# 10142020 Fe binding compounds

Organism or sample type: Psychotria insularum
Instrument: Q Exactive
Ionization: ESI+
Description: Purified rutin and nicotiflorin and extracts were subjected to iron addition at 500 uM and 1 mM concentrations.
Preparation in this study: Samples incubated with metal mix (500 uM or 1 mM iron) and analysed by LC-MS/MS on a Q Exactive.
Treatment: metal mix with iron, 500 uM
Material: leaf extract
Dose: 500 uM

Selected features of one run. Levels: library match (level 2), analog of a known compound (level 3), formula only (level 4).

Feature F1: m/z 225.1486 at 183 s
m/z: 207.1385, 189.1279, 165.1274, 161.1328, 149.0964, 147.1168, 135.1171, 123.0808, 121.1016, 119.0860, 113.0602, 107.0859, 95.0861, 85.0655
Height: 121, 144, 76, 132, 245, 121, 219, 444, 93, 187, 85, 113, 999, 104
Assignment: Likely formula C13H20O3 ([M+H]+, ion C13H21O3+).
Peak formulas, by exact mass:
  85.0655: C5H9O+ (loss of C8H12O2)
  95.0861: C7H11+ (loss of C6H10O3)
  107.0859: C8H11+ (loss of C5H10O3)
  113.0602: C6H9O2+ (loss of C7H12O)
  119.0860: C9H11+ (loss of C4H10O3)
  121.1016: C9H13+ (loss of C4H8O3)
  123.0808: C8H11O+ (loss of C5H10O2)
  135.1171: C10H15+ (loss of C3H6O3)
  147.1168: C11H15+ (loss of C2H6O3)
  149.0964: C10H13O+ (loss of C3H8O2)
  161.1328: C12H17+ (loss of CH2O2 + H2O)
  165.1274: C11H17O+ (loss of C2H4O2)
  189.1279: C13H17O+ (loss of 2 H2O)
  207.1385: C13H19O2+ (loss of H2O)

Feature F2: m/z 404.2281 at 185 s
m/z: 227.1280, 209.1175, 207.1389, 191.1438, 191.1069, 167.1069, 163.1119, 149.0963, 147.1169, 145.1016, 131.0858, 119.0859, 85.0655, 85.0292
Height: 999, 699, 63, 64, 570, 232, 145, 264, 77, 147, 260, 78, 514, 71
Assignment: Likely formula C19H30O8 ([M+NH4]+, ion C19H34NO8+).
Peak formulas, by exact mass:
  85.0292: C4H5O2+
  85.0655: C5H9O+
  119.0859: C9H11+
  131.0858: C10H11+
  145.1016: C11H13+
  147.1169: C11H15+
  149.0963: C10H13O+
  163.1119: C11H15O+
  167.1069: C10H15O2+
  191.1069: C12H15O2+
  191.1438: C13H19O+
  207.1389: C13H19O2+ (loss of C6H15NO6)
  209.1175: C12H17O3+ (loss of C7H17NO5)
  227.1280: C12H19O4+ (loss of C7H15NO4)
Structure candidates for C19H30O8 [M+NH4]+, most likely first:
  44% 12-hydroxyjasmonic acid 12-O-glucoside, CCC1OC(OCCC=CCC2C(=O)CCC2CC(=O)O)C(O)C(O)C1O
  3% CC1C(OCCC=CCC2C(=O)CCC2CC(=O)O)OC(CO)C(O)C1O (in silico)
  3% O=C(O)CC1CCC(=O)C1CC=CCCOC1OC(CCO)CC(O)C1O (in silico)
  50% none of these

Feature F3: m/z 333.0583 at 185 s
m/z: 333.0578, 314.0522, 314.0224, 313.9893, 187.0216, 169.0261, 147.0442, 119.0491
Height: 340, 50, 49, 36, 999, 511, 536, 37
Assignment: Likely formula C14H14O8 ([M+Na]+, ion C14H14NaO8+). Class: Cinnamic acids and derivatives.
Peak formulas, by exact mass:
  147.0442: C9H7O2+ (loss of C5H7NaO6)
  169.0261: C9H6NaO2+ (loss of C5H8O6)
  187.0216: C5H8NaO6+ (loss of C9H6O2)
  333.0578: C14H14NaO8+ (precursor)
Structure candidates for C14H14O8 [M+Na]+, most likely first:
  12% Mono-trans-p-coumaroylmesotartaric acid, O=C(O)CC(O)C(OC(=O)C=Cc1ccc(O)cc1)C(=O)O
  88% none of these

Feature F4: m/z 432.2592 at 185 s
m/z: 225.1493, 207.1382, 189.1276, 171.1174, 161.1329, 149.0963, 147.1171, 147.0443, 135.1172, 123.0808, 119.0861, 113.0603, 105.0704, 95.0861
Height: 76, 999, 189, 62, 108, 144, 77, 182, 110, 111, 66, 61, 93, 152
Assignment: Likely formula C21H34O8 ([M+NH4]+, ion C21H38NO8+).
Peak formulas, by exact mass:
  95.0861: C7H11+
  105.0704: C8H9+
  113.0603: C6H9O2+
  119.0861: C9H11+
  123.0808: C8H11O+
  135.1172: C10H15+
  147.0443: C9H7O2+
  147.1171: C11H15+
  149.0963: C10H13O+
  161.1329: C12H17+
  171.1174: C13H15+
  189.1276: C13H17O+
  207.1382: C13H19O2+
  225.1493: C13H21O3+

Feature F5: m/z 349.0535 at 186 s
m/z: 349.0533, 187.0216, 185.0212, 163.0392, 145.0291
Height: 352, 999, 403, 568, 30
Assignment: Likely formula C14H14O9 ([M+Na]+, ion C14H14NaO9+). Class: Cinnamic acids and derivatives.
Peak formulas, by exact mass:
  163.0392: C9H7O3+ (loss of C5H7NaO6)
  185.0212: C9H6NaO3+ (loss of C5H8O6)
  187.0216: C5H8NaO6+ (loss of C9H6O3)
  349.0533: C14H14NaO9+ (precursor)
Structure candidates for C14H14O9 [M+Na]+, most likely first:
  6% COC(=O)C(OC(=O)C=Cc1ccc(O)c(O)c1)C(O)C(=O)O
  4% O=C(O)CC(O)C(OC(=O)C=Cc1ccc(O)c(O)c1)C(=O)O (in silico)
  90% none of these

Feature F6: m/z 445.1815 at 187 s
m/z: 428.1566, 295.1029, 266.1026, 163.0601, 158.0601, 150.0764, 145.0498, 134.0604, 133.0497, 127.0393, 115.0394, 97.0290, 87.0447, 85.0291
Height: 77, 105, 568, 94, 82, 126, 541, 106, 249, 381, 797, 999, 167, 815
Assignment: Likely formula C19H25NO10 ([M+NH4]+, ion C19H29N2O10+).
Peak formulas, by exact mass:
  85.0291: C4H5O2+
  87.0447: C4H7O2+
  97.0290: C5H5O2+
  115.0394: C5H7O3+
  127.0393: C6H7O3+
  133.0497: C5H9O4+
  134.0604: C8H8NO+
  145.0498: C6H9O4+
  150.0764: C5H12NO4+
  158.0601: C10H8NO+
  163.0601: C6H11O5+
  266.1026: C13H16NO5+ (loss of C6H13NO5)
  295.1029: C11H19O9+ (loss of C8H10N2O)
  428.1566: C19H26NO10+ (loss of NH3)
Structure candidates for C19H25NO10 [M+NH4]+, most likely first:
  10% Vicianin, N#CC(OC1OC(COC2OCC(O)C(O)C2O)C(O)C(O)C1O)c1ccccc1
  90% none of these

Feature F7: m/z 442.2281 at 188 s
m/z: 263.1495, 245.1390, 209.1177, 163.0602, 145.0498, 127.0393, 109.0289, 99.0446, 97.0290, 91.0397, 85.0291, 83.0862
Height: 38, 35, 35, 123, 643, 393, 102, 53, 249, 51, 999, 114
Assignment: Likely formula C18H32O11 ([M+NH4]+, ion C18H36NO11+). Class: Fatty Acyls.
Peak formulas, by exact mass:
  83.0862: C6H11+
  85.0291: C4H5O2+
  91.0397: C3H7O3+
  97.0290: C5H5O2+
  99.0446: C5H7O2+
  109.0289: C6H5O2+
  127.0393: C6H7O3+
  145.0498: C6H9O4+
  163.0602: C6H11O5+

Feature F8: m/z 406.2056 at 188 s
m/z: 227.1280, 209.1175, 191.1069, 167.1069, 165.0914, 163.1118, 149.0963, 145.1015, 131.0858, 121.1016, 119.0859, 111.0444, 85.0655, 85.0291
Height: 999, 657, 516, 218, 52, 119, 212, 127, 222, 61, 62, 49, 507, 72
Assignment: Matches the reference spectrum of 12:4+3O fatty acyl hexoside. Formula C18H28O9, ion [M+NH4]+, structure O=C(O)CC1CCC(=O)C1CC=CCCOC1OC(CO)C(O)C(O)C1O. Stereochemistry is not determined.
Peak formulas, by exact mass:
  85.0291: C4H5O2+
  85.0655: C5H9O+
  111.0444: C6H7O2+
  119.0859: C9H11+
  121.1016: C9H13+
  131.0858: C10H11+
  145.1015: C11H13+
  149.0963: C10H13O+
  163.1118: C11H15O+
  165.0914: C10H13O2+
  167.1069: C10H15O2+
  191.1069: C12H15O2+
  209.1175: C12H17O3+ (loss of C6H15NO6)
  227.1280: C12H19O4+ (loss of C6H13NO5)

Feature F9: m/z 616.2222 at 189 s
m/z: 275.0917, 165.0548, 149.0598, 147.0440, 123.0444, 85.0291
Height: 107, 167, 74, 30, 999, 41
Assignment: Likely formula C27H34O15 ([M+NH4]+, ion C27H38NO15+). Class: Flavonoids.
Peak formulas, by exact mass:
  85.0291: C4H5O2+
  123.0444: C7H7O2+
  149.0598: C9H9O2+
  165.0548: C9H9O3+
  275.0917: C15H15O5+
Structure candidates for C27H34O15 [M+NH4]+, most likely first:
  9% OCC1OC(Oc2ccc3c(c2)OC(c2ccc(O)c(OC4OC(CO)C(O)C(O)C4O)c2)C(O)C3)C(O)C(O)C1O (in silico)
  3% OCC1OC(Oc2ccc3c(c2)OC(c2ccc(OC4OC(CO)C(O)C(O)C4O)c(O)c2)C(O)C3)C(O)C(O)C1O (in silico)
  88% none of these

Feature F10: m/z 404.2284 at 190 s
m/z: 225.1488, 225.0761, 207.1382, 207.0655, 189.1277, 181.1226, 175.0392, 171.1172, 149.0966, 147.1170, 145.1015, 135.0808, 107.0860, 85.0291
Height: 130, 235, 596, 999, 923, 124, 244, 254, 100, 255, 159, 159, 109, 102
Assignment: Likely formula C19H30O8 ([M+NH4]+, ion C19H34NO8+).
Peak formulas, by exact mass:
  85.0291: C4H5O2+
  107.0860: C8H11+
  135.0808: C9H11O+
  145.1015: C11H13+
  147.1170: C11H15+
  149.0966: C10H13O+
  171.1172: C13H15+
  175.0392: C10H7O3+
  181.1226: C11H17O2+
  189.1277: C13H17O+
  207.0655: C11H11O4+ (loss of C8H23NO4)
  207.1382: C13H19O2+ (loss of C6H15NO6)
  225.1488: C13H21O3+ (loss of C6H13NO5)

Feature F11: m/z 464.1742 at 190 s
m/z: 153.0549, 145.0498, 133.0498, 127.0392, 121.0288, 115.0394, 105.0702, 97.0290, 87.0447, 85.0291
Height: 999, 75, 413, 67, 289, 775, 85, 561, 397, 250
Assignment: [M+NH4]+ of C19H26O12. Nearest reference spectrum Gaultherin, COC(=O)c1ccccc1OC1OC(COC2OCC(O)C(O)C2O)C(O)C(O)C1O; the fit is partial, so an isomer is as likely.
Peak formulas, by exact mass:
  85.0291: C4H5O2+
  87.0447: C4H7O2+
  97.0290: C5H5O2+
  115.0394: C5H7O3+
  121.0288: C7H5O2+
  127.0392: C6H7O3+
  133.0498: C5H9O4+
  145.0498: C6H9O4+
  153.0549: C8H9O3+

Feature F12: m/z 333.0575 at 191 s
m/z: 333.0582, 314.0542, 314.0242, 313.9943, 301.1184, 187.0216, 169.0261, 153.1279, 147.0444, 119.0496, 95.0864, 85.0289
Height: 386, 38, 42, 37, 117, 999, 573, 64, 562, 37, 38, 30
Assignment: Likely formula C14H14O8 ([M+Na]+, ion C14H14NaO8+). Class: Cinnamic acids and derivatives.
Peak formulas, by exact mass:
  147.0444: C9H7O2+ (loss of C5H7NaO6)
  169.0261: C9H6NaO2+ (loss of C5H8O6)
  187.0216: C5H8NaO6+ (loss of C9H6O2)
  333.0582: C14H14NaO8+ (precursor)
Structure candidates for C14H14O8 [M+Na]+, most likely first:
  12% Mono-trans-p-coumaroylmesotartaric acid, O=C(O)CC(O)C(OC(=O)C=Cc1ccc(O)cc1)C(=O)O
  88% none of these

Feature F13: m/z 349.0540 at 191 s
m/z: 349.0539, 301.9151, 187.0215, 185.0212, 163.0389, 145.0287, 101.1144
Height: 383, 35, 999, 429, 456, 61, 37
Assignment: Likely formula C14H14O9 ([M+Na]+, ion C14H14NaO9+).
Peak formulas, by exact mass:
  145.0287: C9H5O2+
  163.0389: C9H7O3+ (loss of C5H7NaO6)
  185.0212: C9H6NaO3+ (loss of C5H8O6)
  187.0215: C5H8NaO6+ (loss of C9H6O3)
  349.0539: C14H14NaO9+ (precursor)
Structure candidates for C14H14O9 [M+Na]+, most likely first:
  6% COC(=O)C(OC(=O)C=Cc1ccc(O)c(O)c1)C(O)C(=O)O
  4% O=C(O)CC(O)C(OC(=O)C=Cc1ccc(O)c(O)c1)C(=O)O (in silico)
  90% none of these

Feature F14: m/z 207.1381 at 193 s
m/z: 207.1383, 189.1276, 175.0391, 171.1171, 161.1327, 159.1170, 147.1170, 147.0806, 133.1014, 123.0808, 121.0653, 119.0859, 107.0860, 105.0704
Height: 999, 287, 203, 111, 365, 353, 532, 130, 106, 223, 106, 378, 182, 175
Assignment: Ion formula C13H19O2+; adduct and structure open.
Peak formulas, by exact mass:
  105.0704: C8H9+ (loss of C5H10O2)
  107.0860: C8H11+ (loss of C5H8O2)
  119.0859: C9H11+ (loss of C4H8O2)
  121.0653: C8H9O+ (loss of C5H10O)
  123.0808: C8H11O+ (loss of C5H8O)
  133.1014: C10H13+ (loss of C3H6O2)
  147.0806: C10H11O+ (loss of C3H8O)
  147.1170: C11H15+ (loss of C2H4O2)
  159.1170: C12H15+ (loss of CH4O2)
  161.1327: C12H17+ (loss of CH2O2)
  171.1171: C13H15+ (loss of 2 H2O)
  189.1276: C13H17O+ (loss of H2O)
  207.1383: C13H19O2+ (precursor)

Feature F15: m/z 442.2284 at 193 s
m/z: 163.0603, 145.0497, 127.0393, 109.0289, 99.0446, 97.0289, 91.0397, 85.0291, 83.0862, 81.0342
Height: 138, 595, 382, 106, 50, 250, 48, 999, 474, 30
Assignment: Likely formula C18H32O11 ([M+NH4]+, ion C18H36NO11+). Class: Fatty Acyls.
Peak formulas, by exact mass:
  83.0862: C6H11+
  85.0291: C4H5O2+
  91.0397: C3H7O3+
  97.0289: C5H5O2+
  99.0446: C5H7O2+
  109.0289: C6H5O2+
  127.0393: C6H7O3+
  145.0497: C6H9O4+
  163.0603: C6H11O5+

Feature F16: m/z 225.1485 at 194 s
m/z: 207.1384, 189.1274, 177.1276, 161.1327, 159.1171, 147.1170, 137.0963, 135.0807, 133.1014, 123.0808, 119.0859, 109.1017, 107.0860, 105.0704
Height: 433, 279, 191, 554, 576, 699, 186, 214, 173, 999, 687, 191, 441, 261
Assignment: Ion formula C13H21O3+; adduct and structure open.
Peak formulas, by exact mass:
  105.0704: C8H9+ (loss of C5H12O3)
  107.0860: C8H11+ (loss of C5H10O3)
  109.1017: C8H13+ (loss of C5H8O3)
  119.0859: C9H11+ (loss of C4H10O3)
  123.0808: C8H11O+ (loss of C5H10O2)
  133.1014: C10H13+ (loss of C3H8O3)
  135.0807: C9H11O+ (loss of C4H10O2)
  137.0963: C9H13O+ (loss of C4H8O2)
  147.1170: C11H15+ (loss of C2H6O3)
  159.1171: C12H15+ (loss of CH6O3)
  161.1327: C12H17+ (loss of CH2O2 + H2O)
  177.1276: C12H17O+ (loss of CH4O2)
  189.1274: C13H17O+ (loss of 2 H2O)
  207.1384: C13H19O2+ (loss of H2O)

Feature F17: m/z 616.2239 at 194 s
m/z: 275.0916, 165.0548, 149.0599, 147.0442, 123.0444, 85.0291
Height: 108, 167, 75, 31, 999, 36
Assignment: Likely formula C27H34O15 ([M+NH4]+, ion C27H38NO15+). Class: Flavonoids.
Peak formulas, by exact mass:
  123.0444: C7H7O2+
  149.0599: C9H9O2+
  165.0548: C9H9O3+
  275.0916: C15H15O5+
Structure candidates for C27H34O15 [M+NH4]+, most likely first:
  9% OCC1OC(Oc2ccc3c(c2)OC(c2ccc(O)c(OC4OC(CO)C(O)C(O)C4O)c2)C(O)C3)C(O)C(O)C1O (in silico)
  3% OCC1OC(Oc2ccc3c(c2)OC(c2ccc(OC4OC(CO)C(O)C(O)C4O)c(O)c2)C(O)C3)C(O)C(O)C1O (in silico)
  88% none of these

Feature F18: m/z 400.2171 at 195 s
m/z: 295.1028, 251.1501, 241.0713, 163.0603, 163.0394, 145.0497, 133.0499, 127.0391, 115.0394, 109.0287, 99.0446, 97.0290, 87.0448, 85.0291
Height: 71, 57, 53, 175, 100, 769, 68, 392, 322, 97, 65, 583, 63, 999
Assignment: Likely formula C16H30O10 ([M+NH4]+, ion C16H34NO10+). Class: Fatty Acyls.
Peak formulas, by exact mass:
  85.0291: C4H5O2+
  87.0448: C4H7O2+
  97.0290: C5H5O2+
  99.0446: C5H7O2+
  109.0287: C6H5O2+
  115.0394: C5H7O3+
  127.0391: C6H7O3+
  133.0499: C5H9O4+
  145.0497: C6H9O4+
  163.0394: C9H7O3+
  163.0603: C6H11O5+
  251.1501: C11H23O6+ (loss of C5H11NO4)
Structure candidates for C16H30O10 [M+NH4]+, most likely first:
  13% CC(C)CCOC1OC(COC2OCC(O)C(O)C2O)C(O)C(O)C1O
  7% CCCCCOC1OC(COC2OCC(O)C(O)C2O)C(O)C(O)C1O (in silico)
  80% none of these

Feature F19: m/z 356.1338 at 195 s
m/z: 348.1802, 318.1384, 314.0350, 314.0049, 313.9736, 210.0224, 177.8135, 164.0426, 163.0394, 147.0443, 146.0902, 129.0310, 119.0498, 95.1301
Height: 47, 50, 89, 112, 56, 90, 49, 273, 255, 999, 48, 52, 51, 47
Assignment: No confident match or formula.

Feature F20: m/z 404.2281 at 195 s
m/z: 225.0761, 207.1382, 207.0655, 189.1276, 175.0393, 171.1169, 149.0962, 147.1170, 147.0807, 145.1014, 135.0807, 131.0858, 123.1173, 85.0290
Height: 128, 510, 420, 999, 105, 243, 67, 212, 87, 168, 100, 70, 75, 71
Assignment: Likely formula C19H30O8 ([M+NH4]+, ion C19H34NO8+).
Peak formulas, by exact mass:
  85.0290: C4H5O2+
  123.1173: C9H15+
  131.0858: C10H11+
  135.0807: C9H11O+
  145.1014: C11H13+
  147.0807: C10H11O+
  147.1170: C11H15+
  149.0962: C10H13O+
  171.1169: C13H15+
  175.0393: C10H7O3+
  189.1276: C13H17O+
  207.0655: C11H11O4+ (loss of C8H23NO4)
  207.1382: C13H19O2+ (loss of C6H15NO6)

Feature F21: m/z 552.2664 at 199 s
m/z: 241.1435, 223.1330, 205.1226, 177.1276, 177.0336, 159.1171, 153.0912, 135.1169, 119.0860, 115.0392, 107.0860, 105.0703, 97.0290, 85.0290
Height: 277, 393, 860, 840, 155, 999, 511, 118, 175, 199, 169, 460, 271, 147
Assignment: Likely formula C24H38O13 ([M+NH4]+, ion C24H42NO13+).
Peak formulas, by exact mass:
  85.0290: C4H5O2+
  97.0290: C5H5O2+
  105.0703: C8H9+
  107.0860: C8H11+
  115.0392: C5H7O3+
  119.0860: C9H11+
  135.1169: C10H15+
  153.0912: C9H13O2+
  159.1171: C12H15+
  177.1276: C12H17O+
  205.1226: C13H17O2+
  223.1330: C13H19O3+
  241.1435: C13H21O4+

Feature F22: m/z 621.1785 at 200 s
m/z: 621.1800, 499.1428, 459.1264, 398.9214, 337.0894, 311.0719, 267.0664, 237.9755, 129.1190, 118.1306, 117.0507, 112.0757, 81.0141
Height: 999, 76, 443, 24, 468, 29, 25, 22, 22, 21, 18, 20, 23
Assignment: Likely formula C27H34O15 ([M+Na]+, ion C27H34NaO15+).
Peak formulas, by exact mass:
  267.0664: C16H11O4+
  311.0719: C21H11O3+
  337.0894: C14H18NaO8+
  459.1264: C21H24NaO10+ (loss of C6H10O5)
  499.1428: C20H28NaO13+ (loss of C7H6O2)
  621.1800: C27H34NaO15+ (precursor)

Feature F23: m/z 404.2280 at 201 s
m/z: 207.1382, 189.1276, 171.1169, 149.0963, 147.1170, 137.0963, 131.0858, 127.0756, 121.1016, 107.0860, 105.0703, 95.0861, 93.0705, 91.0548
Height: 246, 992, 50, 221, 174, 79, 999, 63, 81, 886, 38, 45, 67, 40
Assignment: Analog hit: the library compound | CC(=O)CCC1=C(C)C(OC2OC(CO)C(O)C(O)C2O)C(O)CC1(C)C | [M+NH4]+ | delta -2.0157 | -H2. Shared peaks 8, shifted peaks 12. Ion C19H34NO8+, neutral C19H30O8. The link is tentative.
Peak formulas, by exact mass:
  91.0548: C7H7+
  93.0705: C7H9+
  95.0861: C7H11+
  105.0703: C8H9+
  107.0860: C8H11+
  121.1016: C9H13+
  131.0858: C10H11+
  147.1170: C11H15+
  149.0963: C10H13O+
  171.1169: C13H15+
  189.1276: C13H17O+
  207.1382: C13H19O2+ (loss of C6H15NO6)

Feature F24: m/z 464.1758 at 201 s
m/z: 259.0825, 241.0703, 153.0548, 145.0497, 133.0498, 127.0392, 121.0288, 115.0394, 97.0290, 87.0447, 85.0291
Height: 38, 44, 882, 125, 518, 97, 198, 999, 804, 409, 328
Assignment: C19H26O12, [M+NH4]+: Gaultherin or an isomer (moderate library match). COC(=O)c1ccccc1OC1OC(COC2OCC(O)C(O)C2O)C(O)C(O)C1O. Compound class: Organic oxygen compounds / Organooxygen compounds.
Peak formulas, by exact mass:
  85.0291: C4H5O2+
  87.0447: C4H7O2+
  97.0290: C5H5O2+
  115.0394: C5H7O3+
  121.0288: C7H5O2+
  127.0392: C6H7O3+
  133.0498: C5H9O4+
  145.0497: C6H9O4+
  153.0548: C8H9O3+
  241.0703: C11H13O6+
  259.0825: C11H15O7+

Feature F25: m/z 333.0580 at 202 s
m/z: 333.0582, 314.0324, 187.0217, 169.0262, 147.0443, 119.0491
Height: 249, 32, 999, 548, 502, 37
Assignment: Likely formula C14H14O8 ([M+Na]+, ion C14H14NaO8+). Class: Cinnamic acids and derivatives.
Peak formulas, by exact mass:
  147.0443: C9H7O2+ (loss of C5H7NaO6)
  169.0262: C9H6NaO2+ (loss of C5H8O6)
  187.0217: C5H8NaO6+ (loss of C9H6O2)
  333.0582: C14H14NaO8+ (precursor)
Structure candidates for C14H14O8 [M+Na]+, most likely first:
  12% Mono-trans-p-coumaroylmesotartaric acid, O=C(O)CC(O)C(OC(=O)C=Cc1ccc(O)cc1)C(=O)O
  88% none of these

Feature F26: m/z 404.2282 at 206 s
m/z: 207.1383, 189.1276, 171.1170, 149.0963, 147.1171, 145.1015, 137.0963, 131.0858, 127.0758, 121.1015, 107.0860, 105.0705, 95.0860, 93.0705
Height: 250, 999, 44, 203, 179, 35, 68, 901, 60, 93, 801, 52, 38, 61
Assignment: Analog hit: a known compound | CC(=O)CCC1=C(C)C(OC2OC(CO)C(O)C(O)C2O)C(O)CC1(C)C | [M+NH4]+ | delta -2.0157 | -H2. (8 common, 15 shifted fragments) Formula C19H30O8, [M+NH4]+. The scaffold is a hypothesis.
Peak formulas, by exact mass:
  93.0705: C7H9+
  95.0860: C7H11+
  105.0705: C8H9+
  107.0860: C8H11+
  121.1015: C9H13+
  131.0858: C10H11+
  145.1015: C11H13+
  147.1171: C11H15+
  149.0963: C10H13O+
  171.1170: C13H15+
  189.1276: C13H17O+
  207.1383: C13H19O2+ (loss of C6H15NO6)

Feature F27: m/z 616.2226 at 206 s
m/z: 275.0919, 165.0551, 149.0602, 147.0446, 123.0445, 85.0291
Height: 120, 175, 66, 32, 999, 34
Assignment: Likely formula C27H34O15 ([M+NH4]+, ion C27H38NO15+). Class: Flavonoids.
Peak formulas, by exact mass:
  123.0445: C7H7O2+
  149.0602: C9H9O2+
  165.0551: C9H9O3+
  275.0919: C15H15O5+
Structure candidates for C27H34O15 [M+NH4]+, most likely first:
  9% OCC1OC(Oc2ccc3c(c2)OC(c2ccc(O)c(OC4OC(CO)C(O)C(O)C4O)c2)C(O)C3)C(O)C(O)C1O (in silico)
  3% OCC1OC(Oc2ccc3c(c2)OC(c2ccc(OC4OC(CO)C(O)C(O)C4O)c(O)c2)C(O)C3)C(O)C(O)C1O (in silico)
  88% none of these

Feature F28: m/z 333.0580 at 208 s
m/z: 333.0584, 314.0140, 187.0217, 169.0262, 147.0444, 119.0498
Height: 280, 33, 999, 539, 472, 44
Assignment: Likely formula C14H14O8 ([M+Na]+, ion C14H14NaO8+).
Peak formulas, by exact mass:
  119.0498: C8H7O+
  147.0444: C9H7O2+ (loss of C5H7NaO6)
  169.0262: C9H6NaO2+ (loss of C5H8O6)
  187.0217: C5H8NaO6+ (loss of C9H6O2)
  333.0584: C14H14NaO8+ (precursor)
Structure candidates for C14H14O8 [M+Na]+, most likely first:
  12% Mono-trans-p-coumaroylmesotartaric acid, O=C(O)CC(O)C(OC(=O)C=Cc1ccc(O)cc1)C(=O)O
  88% none of these

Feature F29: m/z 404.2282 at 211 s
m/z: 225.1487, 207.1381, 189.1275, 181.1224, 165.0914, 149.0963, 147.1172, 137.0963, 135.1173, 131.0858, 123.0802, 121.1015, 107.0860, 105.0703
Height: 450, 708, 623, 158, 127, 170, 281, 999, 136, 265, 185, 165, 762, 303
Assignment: Likely formula C19H30O8 ([M+NH4]+, ion C19H34NO8+).
Peak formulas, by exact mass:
  105.0703: C8H9+
  107.0860: C8H11+
  121.1015: C9H13+
  123.0802: C8H11O+
  131.0858: C10H11+
  135.1173: C10H15+
  137.0963: C9H13O+
  147.1172: C11H15+
  149.0963: C10H13O+
  165.0914: C10H13O2+
  181.1224: C11H17O2+
  189.1275: C13H17O+
  207.1381: C13H19O2+ (loss of C6H15NO6)
  225.1487: C13H21O3+ (loss of C6H13NO5)

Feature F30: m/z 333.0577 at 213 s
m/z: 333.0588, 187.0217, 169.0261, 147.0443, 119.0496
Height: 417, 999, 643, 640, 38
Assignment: Likely formula C14H14O8 ([M+Na]+, ion C14H14NaO8+).
Peak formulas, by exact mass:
  147.0443: C9H7O2+ (loss of C5H7NaO6)
  169.0261: C9H6NaO2+ (loss of C5H8O6)
  187.0217: C5H8NaO6+ (loss of C9H6O2)
  333.0588: C14H14NaO8+ (precursor)
Structure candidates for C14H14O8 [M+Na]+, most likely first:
  12% Mono-trans-p-coumaroylmesotartaric acid, O=C(O)CC(O)C(OC(=O)C=Cc1ccc(O)cc1)C(=O)O
  88% none of these
